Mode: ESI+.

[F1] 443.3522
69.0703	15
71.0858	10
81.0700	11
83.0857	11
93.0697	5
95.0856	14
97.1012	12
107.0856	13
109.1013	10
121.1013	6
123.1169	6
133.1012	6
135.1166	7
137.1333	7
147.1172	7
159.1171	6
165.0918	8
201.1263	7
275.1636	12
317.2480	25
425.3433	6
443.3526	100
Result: The ion is C29H47O3+. RT 7.8 min.
Assigned peaks: 443.3526: precursor | 317.2480: C21H33O2+ (loss of C8H14O) | 275.1636: C17H23O3+ (loss of C12H24) | 165.0918: C10H13O2+ | 159.1171: C12H15+ | 137.1333: C10H17+ | 123.1169: C9H15+ | 109.1013: C8H13+ | 107.0856: C8H11+ | 97.1012: C7H13+ | 95.0856: C7H11+ | 93.0697: C7H9+ | 83.0857: C6H11+ | 81.0700: C6H9+ | 71.0858: C5H11+ | 69.0703: C5H9+

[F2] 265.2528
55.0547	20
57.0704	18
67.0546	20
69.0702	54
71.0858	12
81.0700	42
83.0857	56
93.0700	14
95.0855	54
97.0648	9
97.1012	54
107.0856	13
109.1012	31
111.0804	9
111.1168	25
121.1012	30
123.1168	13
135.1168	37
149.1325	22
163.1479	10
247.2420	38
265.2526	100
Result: The ion is C18H33O+. Class: Fatty Acyls. RT 7.8 min.
Assigned peaks: 265.2526: precursor | 247.2420: C18H31+ (loss of H2O) | 163.1479: C12H19+ (loss of C6H14O) | 149.1325: C11H17+ (loss of C7H16O) | 123.1168: C9H15+ (loss of C9H18O) | 111.1168: C8H15+ (loss of C10H18O) | 111.0804: C7H11O+ (loss of C11H22) | 109.1012: C8H13+ (loss of C10H20O) | 107.0856: C8H11+ (loss of C10H22O) | 97.1012: C7H13+ (loss of C11H20O) | 97.0648: C6H9O+ (loss of C12H24) | 95.0855: C7H11+ (loss of C11H22O) | 93.0700: C7H9+ (loss of C11H24O) | 83.0857: C6H11+ (loss of C12H22O) | 81.0700: C6H9+ (loss of C12H24O) | 71.0858: C5H11+ (loss of C13H22O) | 69.0702: C5H9+ (loss of C13H24O) | 67.0546: C5H7+ (loss of C13H26O) | 57.0704: C4H9+ | 55.0547: C4H7+

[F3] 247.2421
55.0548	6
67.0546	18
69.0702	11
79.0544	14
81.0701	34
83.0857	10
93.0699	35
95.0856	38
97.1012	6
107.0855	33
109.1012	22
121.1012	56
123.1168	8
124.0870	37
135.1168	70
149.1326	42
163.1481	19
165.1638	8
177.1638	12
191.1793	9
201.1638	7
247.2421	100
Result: The ion is C18H31+. RT 7.8 min.
Assigned peaks: 247.2421: precursor | 191.1793: C14H23+ (loss of C4H8) | 177.1638: C13H21+ (loss of C5H10) | 165.1638: C12H21+ (loss of C6H10) | 163.1481: C12H19+ (loss of C6H12) | 149.1326: C11H17+ (loss of C7H14) | 123.1168: C9H15+ (loss of C9H16) | 109.1012: C8H13+ (loss of C10H18) | 107.0855: C8H11+ (loss of C10H20) | 97.1012: C7H13+ (loss of C11H18) | 95.0856: C7H11+ (loss of C11H20) | 93.0699: C7H9+ (loss of C11H22) | 83.0857: C6H11+ (loss of C12H20) | 81.0701: C6H9+ (loss of C12H22) | 79.0544: C6H7+ (loss of C12H24) | 69.0702: C5H9+ (loss of C13H22) | 67.0546: C5H7+ (loss of C13H24) | 55.0548: C4H7+ (loss of C14H24)

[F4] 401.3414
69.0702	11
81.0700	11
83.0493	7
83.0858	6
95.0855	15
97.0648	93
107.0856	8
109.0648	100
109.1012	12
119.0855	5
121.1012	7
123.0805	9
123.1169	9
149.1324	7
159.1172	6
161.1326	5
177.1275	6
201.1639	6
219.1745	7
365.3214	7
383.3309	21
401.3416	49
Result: Ion C27H45O2+, likely [M+H]+ of C27H44O2; structure open. Class: Steroids and steroid derivatives. RT 7.8 min.
Assigned peaks: 401.3416: precursor | 383.3309: C27H43O+ (loss of H2O) | 365.3214: C27H41+ (loss of 2 H2O) | 219.1745: C15H23O+ (loss of C12H22O) | 201.1639: C15H21+ | 177.1275: C12H17O+ | 161.1326: C12H17+ | 159.1172: C12H15+ | 149.1324: C11H17+ | 123.1169: C9H15+ | 123.0805: C8H11O+ | 119.0855: C9H11+ | 109.1012: C8H13+ | 109.0648: C7H9O+ | 107.0856: C8H11+ | 97.0648: C6H9O+ | 95.0855: C7H11+ | 83.0858: C6H11+ | 83.0493: C5H7O+ | 81.0700: C6H9+ | 69.0702: C5H9+
Candidates for C27H44O2 [M+H]+, with the chance of each: CC(C)CC(O)CC(C)C1CCC2C3CCC4=CC(=O)CCC4(C)C3CCC12C: 32% | 3-oxocholest-4-en-26-ol, CC(CO)CCCC(C)C1CCC2C3CCC4=CC(=O)CCC4(C)C3CCC12C: 8% | 25-Hydroxycholest-4-en-3-one, CC(CCCC(C)(C)O)C1CCC2C3CCC4=CC(=O)CCC4(C)C3CCC12C: 6% | CC(C)CCC(O)C(C)C1CCC2C3CCC4=CC(=O)CCC4(C)C3CCC12C: 5% | CC(C)C(O)CCC(C)C1CCC2C3CCC4=CC(=O)CCC4(C)C3CCC12C (in silico): 3% | not listed: 46%

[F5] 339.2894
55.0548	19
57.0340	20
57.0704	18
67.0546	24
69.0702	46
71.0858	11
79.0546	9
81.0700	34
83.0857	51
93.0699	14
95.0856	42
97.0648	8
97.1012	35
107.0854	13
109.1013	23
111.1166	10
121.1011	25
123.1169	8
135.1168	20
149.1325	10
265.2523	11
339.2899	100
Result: Ion C21H39O3+, likely [M+H-H2O]+ of C21H40O4; structure open. Class: Glycerolipids. RT 7.8 min.
Assigned peaks: 339.2899: precursor | 265.2523: C18H33O+ (loss of C3H6O2) | 149.1325: C11H17+ (loss of C10H22O3) | 123.1169: C9H15+ | 111.1166: C8H15+ | 109.1013: C8H13+ | 107.0854: C8H11+ | 97.1012: C7H13+ | 97.0648: C6H9O+ | 95.0856: C7H11+ | 93.0699: C7H9+ | 83.0857: C6H11+ | 81.0700: C6H9+ | 79.0546: C6H7+ | 71.0858: C5H11+ | 69.0702: C5H9+ | 67.0546: C5H7+ | 57.0704: C4H9+ | 57.0340: C3H5O+ | 55.0548: C4H7+

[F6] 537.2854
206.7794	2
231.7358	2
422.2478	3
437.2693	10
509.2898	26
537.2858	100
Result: Not annotated. RT 7.9 min.

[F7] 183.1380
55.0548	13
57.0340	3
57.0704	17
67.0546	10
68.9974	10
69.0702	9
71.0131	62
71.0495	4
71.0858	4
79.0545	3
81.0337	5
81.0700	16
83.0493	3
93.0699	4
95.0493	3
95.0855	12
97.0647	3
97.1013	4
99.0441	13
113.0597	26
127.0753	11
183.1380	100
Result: Ion C11H19O2+, likely [M+H]+ of C11H18O2; structure open. RT 7.9 min.
Assigned peaks: 183.1380: precursor | 127.0753: C7H11O2+ (loss of C4H8) | 113.0597: C6H9O2+ (loss of C5H10) | 99.0441: C5H7O2+ (loss of C6H12) | 97.1013: C7H13+ (loss of C4H6O2) | 97.0647: C6H9O+ (loss of C5H10O) | 95.0855: C7H11+ (loss of C4H8O2) | 95.0493: C6H7O+ (loss of C5H12O) | 93.0699: C7H9+ (loss of C4H10O2) | 83.0493: C5H7O+ (loss of C6H12O) | 81.0700: C6H9+ (loss of C5H10O2) | 81.0337: C5H5O+ (loss of C6H14O) | 79.0545: C6H7+ (loss of C5H12O2) | 71.0858: C5H11+ (loss of C6H8O2) | 71.0495: C4H7O+ (loss of C7H12O) | 71.0131: C3H3O2+ (loss of C8H16) | 69.0702: C5H9+ (loss of C6H10O2) | 68.9974: C3HO2+ (loss of C8H18) | 67.0546: C5H7+ (loss of C6H12O2) | 57.0704: C4H9+ (loss of C7H10O2) | 57.0340: C3H5O+ (loss of C8H14O) | 55.0548: C4H7+ (loss of C7H12O2)
Candidates for C11H18O2 [M+H]+, with the chance of each: 2-hexyl-2,3-dihydropyran-4-one, CCCCCCC1CC(=O)C=CO1: 18% | 4-hexyl-3-hydroxycyclopent-2-en-1-one, CCCCCCC1CC(=O)C=C1O: 4% | 3-methyl-2-pentyl-2,3-dihydropyran-4-one, CCCCCC1OC=CC(=O)C1C: 4% | 2-methyl-2-pentyl-3H-pyran-4-one, CCCCCC1(C)CC(=O)C=CO1: 4% | not listed: 70%

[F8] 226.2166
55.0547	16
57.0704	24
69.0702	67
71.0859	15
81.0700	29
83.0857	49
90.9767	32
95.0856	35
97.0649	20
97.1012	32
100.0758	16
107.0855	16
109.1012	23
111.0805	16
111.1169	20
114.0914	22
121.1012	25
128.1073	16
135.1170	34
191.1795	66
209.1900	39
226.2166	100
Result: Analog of FA 18:1 amide; mass difference -56.0626, -C4H8. Ion C14H28NO+, neutral C14H27NO. Most simply C4H8 fewer (shorter chain), position undetermined. RT 7.9 min.
Assigned peaks: 226.2166: precursor | 209.1900: C14H25O+ (loss of NH3) | 191.1795: C14H23+ (loss of H2O + NH3) | 128.1073: C7H14NO+ (loss of C7H14) | 114.0914: C6H12NO+ (loss of C8H16) | 111.1169: C8H15+ (loss of C6H13NO) | 111.0805: C7H11O+ (loss of C7H17N) | 109.1012: C8H13+ (loss of C6H15NO) | 107.0855: C8H11+ (loss of C6H17NO) | 100.0758: C5H10NO+ (loss of C9H18) | 97.1012: C7H13+ (loss of C7H15NO) | 97.0649: C6H9O+ (loss of C8H19N) | 95.0856: C7H11+ (loss of C7H17NO) | 83.0857: C6H11+ (loss of C8H17NO) | 81.0700: C6H9+ (loss of C8H19NO) | 71.0859: C5H11+ (loss of C9H17NO) | 69.0702: C5H9+ (loss of C9H19NO) | 57.0704: C4H9+ (loss of C10H19NO) | 55.0547: C4H7+ (loss of C10H21NO)

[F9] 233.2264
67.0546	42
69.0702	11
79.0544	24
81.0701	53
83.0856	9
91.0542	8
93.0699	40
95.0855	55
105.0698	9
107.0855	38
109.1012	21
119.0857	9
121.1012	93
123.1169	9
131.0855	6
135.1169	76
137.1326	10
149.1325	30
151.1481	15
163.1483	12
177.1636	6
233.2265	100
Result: The ion is C17H29+. RT 7.9 min.
Assigned peaks: 233.2265: precursor | 177.1636: C13H21+ (loss of C4H8) | 163.1483: C12H19+ (loss of C5H10) | 151.1481: C11H19+ (loss of C6H10) | 149.1325: C11H17+ (loss of C6H12) | 137.1326: C10H17+ (loss of C7H12) | 123.1169: C9H15+ (loss of C8H14) | 119.0857: C9H11+ (loss of C8H18) | 109.1012: C8H13+ (loss of C9H16) | 107.0855: C8H11+ (loss of C9H18) | 105.0698: C8H9+ (loss of C9H20) | 95.0855: C7H11+ (loss of C10H18) | 93.0699: C7H9+ (loss of C10H20) | 91.0542: C7H7+ (loss of C10H22) | 83.0856: C6H11+ (loss of C11H18) | 81.0701: C6H9+ (loss of C11H20) | 79.0544: C6H7+ (loss of C11H22) | 69.0702: C5H9+ (loss of C12H20) | 67.0546: C5H7+ (loss of C12H22)

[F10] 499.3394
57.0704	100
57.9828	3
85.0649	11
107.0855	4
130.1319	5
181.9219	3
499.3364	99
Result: No confident match or formula. RT 7.9 min.

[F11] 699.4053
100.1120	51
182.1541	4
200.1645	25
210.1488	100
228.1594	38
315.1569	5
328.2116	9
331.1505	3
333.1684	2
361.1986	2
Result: No confident match or formula. RT 8.0 min.

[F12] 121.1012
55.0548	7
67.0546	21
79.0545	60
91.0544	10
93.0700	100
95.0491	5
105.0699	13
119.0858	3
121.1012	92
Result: The ion is C9H13+. RT 8.0 min.
Assigned peaks: 105.0699: C8H9+ (loss of CH4) | 93.0700: C7H9+ (loss of C2H4) | 91.0544: C7H7+ (loss of C2H6) | 79.0545: C6H7+ (loss of C3H6) | 67.0546: C5H7+ (loss of C4H6) | 55.0548: C4H7+ (loss of C5H6)

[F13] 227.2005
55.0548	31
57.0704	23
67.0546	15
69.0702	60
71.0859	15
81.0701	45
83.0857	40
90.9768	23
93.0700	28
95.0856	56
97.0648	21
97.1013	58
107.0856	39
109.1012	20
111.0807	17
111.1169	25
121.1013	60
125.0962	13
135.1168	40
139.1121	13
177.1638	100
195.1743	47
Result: The ion is C14H27O2+. RT 8.0 min.
Assigned peaks: 195.1743: C13H23O+ (loss of CH4O) | 177.1638: C13H21+ (loss of CH6O2) | 139.1121: C9H15O+ (loss of C5H12O) | 125.0962: C8H13O+ (loss of C6H14O) | 111.1169: C8H15+ (loss of C6H12O2) | 111.0807: C7H11O+ (loss of C7H16O) | 109.1012: C8H13+ (loss of C6H14O2) | 107.0856: C8H11+ (loss of C6H16O2) | 97.1013: C7H13+ (loss of C7H14O2) | 97.0648: C6H9O+ (loss of C8H18O) | 95.0856: C7H11+ (loss of C7H16O2) | 93.0700: C7H9+ (loss of C7H18O2) | 83.0857: C6H11+ (loss of C8H16O2) | 81.0701: C6H9+ (loss of C8H18O2) | 71.0859: C5H11+ (loss of C9H16O2) | 69.0702: C5H9+ (loss of C9H18O2) | 67.0546: C5H7+ (loss of C9H20O2) | 57.0704: C4H9+ (loss of C10H18O2) | 55.0548: C4H7+ (loss of C10H20O2)

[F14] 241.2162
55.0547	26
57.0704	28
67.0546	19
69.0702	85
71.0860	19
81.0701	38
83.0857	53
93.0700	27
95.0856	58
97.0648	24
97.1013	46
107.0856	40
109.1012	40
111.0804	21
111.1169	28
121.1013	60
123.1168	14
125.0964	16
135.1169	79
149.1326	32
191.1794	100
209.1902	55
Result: Ion C15H29O2+, likely [M+H]+ of C15H28O2; structure open. Class: Fatty Acyls. RT 8.0 min.
Assigned peaks: 209.1902: C14H25O+ (loss of CH4O) | 191.1794: C14H23+ (loss of CH6O2) | 125.0964: C8H13O+ (loss of C7H16O) | 123.1168: C9H15+ (loss of C6H14O2) | 111.1169: C8H15+ (loss of C7H14O2) | 111.0804: C7H11O+ (loss of C8H18O) | 109.1012: C8H13+ (loss of C7H16O2) | 107.0856: C8H11+ (loss of C7H18O2) | 97.1013: C7H13+ (loss of C8H16O2) | 97.0648: C6H9O+ (loss of C9H20O) | 95.0856: C7H11+ (loss of C8H18O2) | 93.0700: C7H9+ (loss of C8H20O2) | 83.0857: C6H11+ (loss of C9H18O2) | 81.0701: C6H9+ (loss of C9H20O2) | 71.0860: C5H11+ (loss of C10H18O2) | 69.0702: C5H9+ (loss of C10H20O2) | 67.0546: C5H7+ (loss of C10H22O2) | 57.0704: C4H9+ (loss of C11H20O2) | 55.0547: C4H7+ (loss of C11H22O2)

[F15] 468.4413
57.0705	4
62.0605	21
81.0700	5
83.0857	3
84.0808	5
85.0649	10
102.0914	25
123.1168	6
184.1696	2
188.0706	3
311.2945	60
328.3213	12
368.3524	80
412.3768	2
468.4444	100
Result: Unknown. RT 8.1 min.

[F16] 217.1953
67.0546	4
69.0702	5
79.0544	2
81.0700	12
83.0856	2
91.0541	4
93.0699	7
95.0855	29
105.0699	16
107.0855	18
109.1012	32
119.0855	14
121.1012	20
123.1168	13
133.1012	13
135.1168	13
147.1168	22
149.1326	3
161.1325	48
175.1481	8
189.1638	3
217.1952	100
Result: The ion is C16H25+. RT 8.1 min.
Assigned peaks: 217.1952: precursor | 189.1638: C14H21+ (loss of C2H4) | 175.1481: C13H19+ (loss of C3H6) | 161.1325: C12H17+ (loss of C4H8) | 149.1326: C11H17+ (loss of C5H8) | 123.1168: C9H15+ (loss of C7H10) | 119.0855: C9H11+ (loss of C7H14) | 109.1012: C8H13+ (loss of C8H12) | 107.0855: C8H11+ (loss of C8H14) | 105.0699: C8H9+ (loss of C8H16) | 95.0855: C7H11+ (loss of C9H14) | 93.0699: C7H9+ (loss of C9H16) | 91.0541: C7H7+ (loss of C9H18) | 83.0856: C6H11+ (loss of C10H14) | 81.0700: C6H9+ (loss of C10H16) | 79.0544: C6H7+ (loss of C10H18) | 69.0702: C5H9+ (loss of C11H16) | 67.0546: C5H7+ (loss of C11H18)

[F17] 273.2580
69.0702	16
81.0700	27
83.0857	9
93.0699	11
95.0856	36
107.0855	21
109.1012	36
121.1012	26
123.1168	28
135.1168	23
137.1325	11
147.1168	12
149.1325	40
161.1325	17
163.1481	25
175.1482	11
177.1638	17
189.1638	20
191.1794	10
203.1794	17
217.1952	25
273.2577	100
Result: The ion is C20H33+. RT 8.1 min.
Assigned peaks: 273.2577: precursor | 217.1952: C16H25+ (loss of C4H8) | 203.1794: C15H23+ (loss of C5H10) | 191.1794: C14H23+ (loss of C6H10) | 189.1638: C14H21+ (loss of C6H12) | 177.1638: C13H21+ (loss of C7H12) | 175.1482: C13H19+ (loss of C7H14) | 163.1481: C12H19+ (loss of C8H14) | 161.1325: C12H17+ (loss of C8H16) | 149.1325: C11H17+ (loss of C9H16) | 137.1325: C10H17+ (loss of C10H16) | 123.1168: C9H15+ (loss of C11H18) | 109.1012: C8H13+ (loss of C12H20) | 107.0855: C8H11+ (loss of C12H22) | 95.0856: C7H11+ (loss of C13H22) | 93.0699: C7H9+ (loss of C13H24) | 83.0857: C6H11+ (loss of C14H22) | 81.0700: C6H9+ (loss of C14H24) | 69.0702: C5H9+

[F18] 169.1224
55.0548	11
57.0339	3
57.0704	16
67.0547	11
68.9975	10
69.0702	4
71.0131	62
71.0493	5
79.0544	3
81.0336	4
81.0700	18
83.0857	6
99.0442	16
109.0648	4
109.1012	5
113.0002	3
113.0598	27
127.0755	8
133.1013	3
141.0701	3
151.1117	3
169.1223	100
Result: The ion is C10H17O2+. RT 8.1 min.
Assigned peaks: 169.1223: precursor | 151.1117: C10H15O+ (loss of H2O) | 127.0755: C7H11O2+ (loss of C3H6) | 113.0598: C6H9O2+ (loss of C4H8) | 109.1012: C8H13+ (loss of C2H4O2) | 109.0648: C7H9O+ (loss of C3H8O) | 99.0442: C5H7O2+ (loss of C5H10) | 83.0857: C6H11+ (loss of C4H6O2) | 81.0700: C6H9+ (loss of C4H8O2) | 81.0336: C5H5O+ (loss of C5H12O) | 79.0544: C6H7+ (loss of C4H10O2) | 71.0493: C4H7O+ (loss of C6H10O) | 71.0131: C3H3O2+ (loss of C7H14) | 69.0702: C5H9+ (loss of C5H8O2) | 68.9975: C3HO2+ (loss of C7H16) | 67.0547: C5H7+ (loss of C5H10O2) | 57.0704: C4H9+ (loss of C6H8O2) | 57.0339: C3H5O+ (loss of C7H12O) | 55.0548: C4H7+ (loss of C6H10O2)

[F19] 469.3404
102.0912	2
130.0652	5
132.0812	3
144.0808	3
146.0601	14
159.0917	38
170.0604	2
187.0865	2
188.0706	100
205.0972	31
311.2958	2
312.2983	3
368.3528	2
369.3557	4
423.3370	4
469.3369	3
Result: Ion C29H45N2O3+, likely [M+H]+ of C29H44N2O3; structure open. RT 8.1 min.
Assigned peaks: 205.0972: C11H13N2O2+ | 188.0706: C11H10NO2+ | 159.0917: C10H11N2+ | 146.0601: C9H8NO+ | 130.0652: C9H8N+

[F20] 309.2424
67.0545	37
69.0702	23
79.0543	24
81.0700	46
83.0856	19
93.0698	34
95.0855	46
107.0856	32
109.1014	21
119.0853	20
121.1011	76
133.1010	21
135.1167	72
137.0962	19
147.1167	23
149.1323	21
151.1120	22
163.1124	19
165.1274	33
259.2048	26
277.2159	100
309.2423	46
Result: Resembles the [M+H-H2O]+ spectrum of FA 18:1;O methyl ester (m/z 295.2632); the precursor differs by +O -H2. Ion formula C19H33O3+. Most simply CH2 oxidized to a carbonyl, position undetermined. The scaffold is a hypothesis. RT 8.2 min.
Assigned peaks: 309.2423: precursor | 277.2159: C18H29O2+ (loss of CH4O) | 259.2048: C18H27O+ (loss of CH6O2) | 165.1274: C11H17O+ (loss of C8H16O2) | 163.1124: C11H15O+ (loss of C8H18O2) | 151.1120: C10H15O+ (loss of C9H18O2) | 149.1323: C11H17+ (loss of C8H16O3) | 137.0962: C9H13O+ (loss of C10H20O2) | 119.0853: C9H11+ (loss of C10H22O3) | 109.1014: C8H13+ | 107.0856: C8H11+ | 95.0855: C7H11+ | 93.0698: C7H9+ | 83.0856: C6H11+ | 81.0700: C6H9+ | 79.0543: C6H7+ | 69.0702: C5H9+ | 67.0545: C5H7+

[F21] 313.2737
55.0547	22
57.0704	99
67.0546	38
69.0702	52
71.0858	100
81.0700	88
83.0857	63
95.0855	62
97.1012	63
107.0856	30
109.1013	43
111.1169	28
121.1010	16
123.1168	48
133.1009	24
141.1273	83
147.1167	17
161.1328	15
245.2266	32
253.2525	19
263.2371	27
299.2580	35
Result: The ion is C19H37O3+. Class: Fatty Acyls. RT 8.2 min.
Assigned peaks: 299.2580: C18H35O3+ (loss of CH2) | 263.2371: C18H31O+ (loss of CH6O2) | 253.2525: C17H33O+ (loss of C2H4O2) | 245.2266: C18H29+ (loss of CH8O3) | 161.1328: C12H17+ (loss of C7H20O3) | 141.1273: C9H17O+ (loss of C10H20O2) | 123.1168: C9H15+ (loss of C10H22O3) | 111.1169: C8H15+ | 109.1013: C8H13+ | 107.0856: C8H11+ | 97.1012: C7H13+ | 95.0855: C7H11+ | 83.0857: C6H11+ | 81.0700: C6H9+ | 71.0858: C5H11+ | 69.0702: C5H9+ | 67.0546: C5H7+ | 57.0704: C4H9+ | 55.0547: C4H7+

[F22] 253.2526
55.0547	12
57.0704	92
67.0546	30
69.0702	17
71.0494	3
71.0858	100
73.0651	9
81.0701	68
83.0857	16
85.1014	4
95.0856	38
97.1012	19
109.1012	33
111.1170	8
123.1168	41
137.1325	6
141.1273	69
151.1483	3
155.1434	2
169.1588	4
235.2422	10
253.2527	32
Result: The ion is C17H33O+. Class: Fatty Acyls. RT 8.2 min.
Assigned peaks: 253.2527: precursor | 235.2422: C17H31+ (loss of H2O) | 169.1588: C11H21O+ (loss of C6H12) | 141.1273: C9H17O+ (loss of C8H16) | 137.1325: C10H17+ (loss of C7H16O) | 123.1168: C9H15+ (loss of C8H18O) | 111.1170: C8H15+ (loss of C9H18O) | 109.1012: C8H13+ (loss of C9H20O) | 97.1012: C7H13+ (loss of C10H20O) | 95.0856: C7H11+ (loss of C10H22O) | 83.0857: C6H11+ (loss of C11H22O) | 81.0701: C6H9+ (loss of C11H24O) | 73.0651: C4H9O+ (loss of C13H24) | 71.0858: C5H11+ (loss of C12H22O) | 69.0702: C5H9+ (loss of C12H24O) | 67.0546: C5H7+ (loss of C12H26O) | 57.0704: C4H9+ (loss of C13H24O) | 55.0547: C4H7+ (loss of C13H26O)

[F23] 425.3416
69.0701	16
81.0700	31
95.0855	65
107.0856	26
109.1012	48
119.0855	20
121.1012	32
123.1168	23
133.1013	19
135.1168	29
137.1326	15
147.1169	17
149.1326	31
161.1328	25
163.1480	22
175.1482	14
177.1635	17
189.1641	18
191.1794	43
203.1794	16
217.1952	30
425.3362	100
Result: Not annotated. RT 8.2 min.

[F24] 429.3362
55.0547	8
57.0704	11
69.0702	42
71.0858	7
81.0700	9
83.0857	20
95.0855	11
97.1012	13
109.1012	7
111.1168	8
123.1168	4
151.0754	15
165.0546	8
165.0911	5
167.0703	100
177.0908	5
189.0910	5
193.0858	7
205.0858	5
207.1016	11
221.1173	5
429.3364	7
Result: The ion is C28H45O3+. Class: Prenol lipids. RT 8.2 min.
Assigned peaks: 429.3364: precursor | 221.1173: C13H17O3+ | 207.1016: C12H15O3+ | 205.0858: C12H13O3+ | 193.0858: C11H13O3+ | 189.0910: C12H13O2+ | 177.0908: C11H13O2+ | 167.0703: C9H11O3+ | 165.0911: C10H13O2+ | 165.0546: C9H9O3+ | 151.0754: C9H11O2+ | 123.1168: C9H15+ | 111.1168: C8H15+ | 109.1012: C8H13+ | 97.1012: C7H13+ | 95.0855: C7H11+ | 83.0857: C6H11+ | 81.0700: C6H9+ | 71.0858: C5H11+ | 69.0702: C5H9+ | 57.0704: C4H9+ | 55.0547: C4H7+

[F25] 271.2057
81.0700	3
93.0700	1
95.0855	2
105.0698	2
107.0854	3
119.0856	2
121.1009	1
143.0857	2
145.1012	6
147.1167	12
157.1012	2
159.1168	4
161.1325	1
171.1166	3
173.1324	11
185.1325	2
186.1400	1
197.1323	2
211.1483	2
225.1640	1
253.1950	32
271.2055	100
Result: The ion is C19H27O+. RT 8.2 min.
Assigned peaks: 271.2055: precursor | 253.1950: C19H25+ (loss of H2O) | 211.1483: C16H19+ (loss of C3H8O) | 197.1323: C15H17+ (loss of C4H10O) | 185.1325: C14H17+ (loss of C5H10O) | 173.1324: C13H17+ (loss of C6H10O) | 171.1166: C13H15+ (loss of C6H12O) | 161.1325: C12H17+ (loss of C7H10O) | 159.1168: C12H15+ (loss of C7H12O) | 157.1012: C12H13+ (loss of C7H14O) | 143.0857: C11H11+ (loss of C8H16O) | 119.0856: C9H11+ (loss of C10H16O) | 107.0854: C8H11+ (loss of C11H16O) | 105.0698: C8H9+ (loss of C11H18O) | 95.0855: C7H11+ (loss of C12H16O) | 81.0700: C6H9+ (loss of C13H18O)

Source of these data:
Source given for the study: environmental samples
Acquired on: Q Exactive
Method: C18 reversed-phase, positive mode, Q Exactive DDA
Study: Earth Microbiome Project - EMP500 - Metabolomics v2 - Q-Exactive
